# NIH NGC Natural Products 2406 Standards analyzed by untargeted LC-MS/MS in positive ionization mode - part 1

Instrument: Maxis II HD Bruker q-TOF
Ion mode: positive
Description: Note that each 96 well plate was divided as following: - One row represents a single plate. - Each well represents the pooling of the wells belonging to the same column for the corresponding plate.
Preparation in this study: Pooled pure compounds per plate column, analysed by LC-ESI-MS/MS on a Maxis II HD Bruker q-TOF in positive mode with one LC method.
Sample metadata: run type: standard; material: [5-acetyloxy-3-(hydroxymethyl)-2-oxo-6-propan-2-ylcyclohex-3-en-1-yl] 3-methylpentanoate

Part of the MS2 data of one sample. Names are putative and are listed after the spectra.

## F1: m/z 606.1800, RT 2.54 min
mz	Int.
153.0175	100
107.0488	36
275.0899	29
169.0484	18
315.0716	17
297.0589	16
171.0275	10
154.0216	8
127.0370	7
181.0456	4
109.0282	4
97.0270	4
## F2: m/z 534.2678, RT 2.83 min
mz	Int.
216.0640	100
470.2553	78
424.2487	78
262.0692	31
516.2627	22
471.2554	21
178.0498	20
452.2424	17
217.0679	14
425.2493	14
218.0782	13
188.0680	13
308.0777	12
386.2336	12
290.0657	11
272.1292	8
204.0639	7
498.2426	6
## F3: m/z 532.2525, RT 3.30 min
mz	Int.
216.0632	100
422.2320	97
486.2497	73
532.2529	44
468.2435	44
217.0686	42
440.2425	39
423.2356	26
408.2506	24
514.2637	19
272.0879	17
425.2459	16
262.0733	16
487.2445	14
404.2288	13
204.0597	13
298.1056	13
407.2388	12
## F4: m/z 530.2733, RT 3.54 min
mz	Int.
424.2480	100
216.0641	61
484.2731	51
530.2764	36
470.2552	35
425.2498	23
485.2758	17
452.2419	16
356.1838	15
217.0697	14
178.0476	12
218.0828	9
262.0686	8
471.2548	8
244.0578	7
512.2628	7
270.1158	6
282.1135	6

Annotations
F1 (606.1800): Likely formula C28H28O14 ([M+NH4]+, ion C28H32NO14+). Likely class: Flavonoids.
Annotated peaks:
- 97.0270: C5H5O2+
- 107.0488: C7H7O+
- 109.0282: C6H5O2+
- 153.0175: C7H5O4+
- 169.0484: C8H9O4+
- 171.0275: C7H7O5+
- 275.0899: C15H15O5+
- 297.0589: C13H13O8+
- 315.0716: C13H15O9+
Structure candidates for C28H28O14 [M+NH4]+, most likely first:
- O=C(OCC1OC(Oc2cc(O)c(C(=O)CCc3ccc(O)cc3)c(O)c2)C(O)C(O)C1O)c1cc(O)c(O)c(O)c1: 19%
- O=C(OCC1OC(Oc2cc(O)cc(O)c2C(=O)CCc2ccc(O)cc2)C(O)C(O)C1O)c1cc(O)c(O)c(O)c1 (in silico): 3%
- none of these: 78%
F2 (534.2678): Likely formula C28H39NO9 ([M+H]+, ion C28H40NO9+). Likely class: Carboxylic acids and derivatives.
Annotated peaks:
- 178.0498: C9H8NO3+
- 204.0639: C11H10NO3+
- 216.0640: C12H10NO3+
- 262.0692: C13H12NO5+
- 272.1292: C16H18NO3+
- 290.0657: C14H12NO6+
- 308.0777: C14H14NO7+
- 386.2336: C23H32NO4+ (loss of C5H8O5)
- 424.2487: C26H34NO4+ (loss of C2H6O5)
- 452.2424: C27H34NO5+ (loss of CH6O4)
- 470.2553: C27H36NO6+ (loss of CH2O2 + H2O)
- 516.2627: C28H38NO8+ (loss of H2O)
F3 (532.2525): Likely formula C28H37NO9 ([M+H]+, ion C28H38NO9+). Likely class: Carboxylic acids and derivatives.
Annotated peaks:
- 262.0733: C13H12NO5+
- 298.1056: C17H16NO4+
- 407.2388: C23H35O6+ (loss of C5H3NO3)
- 422.2320: C26H32NO4+ (loss of C2H6O5)
- 440.2425: C26H34NO5+ (loss of C2H4O4)
- 468.2435: C27H34NO6+ (loss of CH2O2 + H2O)
- 486.2497: C27H36NO7+ (loss of CH2O2)
- 532.2529: precursor
F4 (530.2733): Likely formula C29H39NO8 ([M+H]+, ion C29H40NO8+). Likely class: Carboxylic acids and derivatives.
Annotated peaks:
- 216.0641: C12H10NO3+
- 218.0828: C12H12NO3+
- 270.1158: C9H20NO8+
- 282.1135: C17H16NO3+
- 356.1838: C21H26NO4+ (loss of C8H14O4)
- 424.2480: C26H34NO4+ (loss of C3H6O4)
- 452.2419: C27H34NO5+ (loss of C2H6O3)
- 470.2552: C27H36NO6+ (loss of C2H4O2)
- 484.2731: C28H38NO6+ (loss of CH2O2)
- 512.2628: C29H38NO7+ (loss of H2O)
- 530.2764: precursor
